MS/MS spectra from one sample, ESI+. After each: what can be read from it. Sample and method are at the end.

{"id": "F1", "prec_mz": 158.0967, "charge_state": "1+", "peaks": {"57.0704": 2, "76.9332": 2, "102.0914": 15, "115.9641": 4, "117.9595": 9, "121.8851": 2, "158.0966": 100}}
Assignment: Unassigned. It comes off at 794 s.

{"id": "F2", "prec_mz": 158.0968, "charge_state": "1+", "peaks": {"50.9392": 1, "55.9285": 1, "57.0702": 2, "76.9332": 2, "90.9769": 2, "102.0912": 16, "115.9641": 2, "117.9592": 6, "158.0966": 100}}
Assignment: Not annotated. It comes off at 313 s.

{"id": "F3", "prec_mz": 158.1539, "charge_state": "1+", "peaks": {"57.0703": [6, "C4H9+"], "76.9333": 5, "90.9768": 3, "101.0454": 4, "102.0913": [47, "C5H12NO+ (loss of C4H8)"], "117.9590": 5, "158.1541": [100, "C9H20NO+ (precursor)"]}}
Assignment: Ion C9H20NO+, likely [M+H]+ of C9H19NO; structure open. Confidence 0.95. It comes off at 245 s.

{"id": "F4", "prec_mz": 163.1000, "charge_state": "1+", "peaks": {"81.0447": [5, "C4H5N2+ (loss of C4H6N2)"], "94.0650": [5, "C6H8N+ (loss of C2H3N3)"], "94.9214": 5, "95.0604": [11, "C5H7N2+ (loss of C3H4N2)"], "105.0336": 20, "113.9629": 5, "121.0761": [8, "C7H9N2+ (loss of CH2N2)"], "122.0714": [44, "C6H8N3+ (loss of C2H3N)"], "123.0555": 5, "131.9738": 7, "140.0812": 6, "163.0981": [100, "C8H11N4+ (precursor)"]}}
Assignment: The ion is C8H11N4+. Confidence 0.91. It comes off at 793 s.

{"id": "F5", "prec_mz": 136.0870, "charge_state": "1+", "peaks": {"68.0498": 2, "70.9420": 6, "88.9523": 2, "94.0651": [4, "C6H8N+ (loss of CH2N2)"], "94.8995": 6, "95.0604": [19, "C5H7N2+ (loss of C2H3N)"], "96.0445": 2, "96.0684": 9, "109.0761": [52, "C6H9N2+ (loss of HCN)"], "111.9684": 5, "119.0605": [8, "C7H7N2+ (loss of NH3)"], "120.0556": 2, "129.9790": 1, "136.0868": [100, "C7H10N3+ (precursor)"]}}
Assignment: The ion is C7H10N3+. Confidence 1.00. It comes off at 359 s.

{"id": "F6", "prec_mz": 165.1135, "charge_state": "1+", "peaks": {"59.0608": [4, "C2H7N2+"], "66.0342": [6, "C4H4N+ (loss of C4H9N3)"], "83.0605": [85, "C4H7N2+ (loss of C4H6N2)"], "84.0638": 2, "107.0603": [4, "C6H7N2+ (loss of C2H6N2)"], "123.0916": [10, "C7H11N2+ (loss of CH2N2)"], "124.0869": [48, "C6H10N3+ (loss of C2H3N)"], "125.0710": 6, "125.0820": [19, "C5H9N4+ (loss of C3H4)"], "142.9669": 3, "147.0916": 8, "148.0868": [68, "C8H10N3+ (loss of NH3)"], "149.0821": [4, "C7H9N4+ (loss of CH4)"], "165.1136": [100, "C8H13N4+ (precursor)"]}}
Assignment: The ion is C8H13N4+. Confidence 1.00. It comes off at 829 s.

{"id": "F7", "prec_mz": 151.1000, "charge_state": "1+", "peaks": {"69.0450": [34, "C3H5N2+ (loss of C4H6N2)"], "83.0605": [27, "C4H7N2+ (loss of C3H4N2)"], "93.0447": [49, "C5H5N2+ (loss of C2H6N2)"], "109.0760": [45, "C6H9N2+ (loss of CH2N2)"], "110.0600": [14, "C4H6N4+•"], "110.0714": [52, "C5H8N3+ (loss of C2H3N)"], "110.0840": 14, "111.0666": [29, "C4H7N4+ (loss of C3H4)"], "123.0916": 13, "124.0869": [15, "C6H10N3+ (loss of HCN)"], "133.0760": 18, "134.0712": [100, "C7H8N3+ (loss of NH3)"], "135.0663": [14, "C6H7N4+ (loss of CH4)"], "151.0977": [75, "C7H11N4+ (precursor)"]}}
Assignment: The ion is C7H11N4+. Confidence 0.92. It comes off at 832 s.

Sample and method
MS platform: Q Exactive
Method: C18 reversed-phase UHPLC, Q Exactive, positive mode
Run type: blank
Dataset: Lab Serum Samples - No Phree Kit 020520
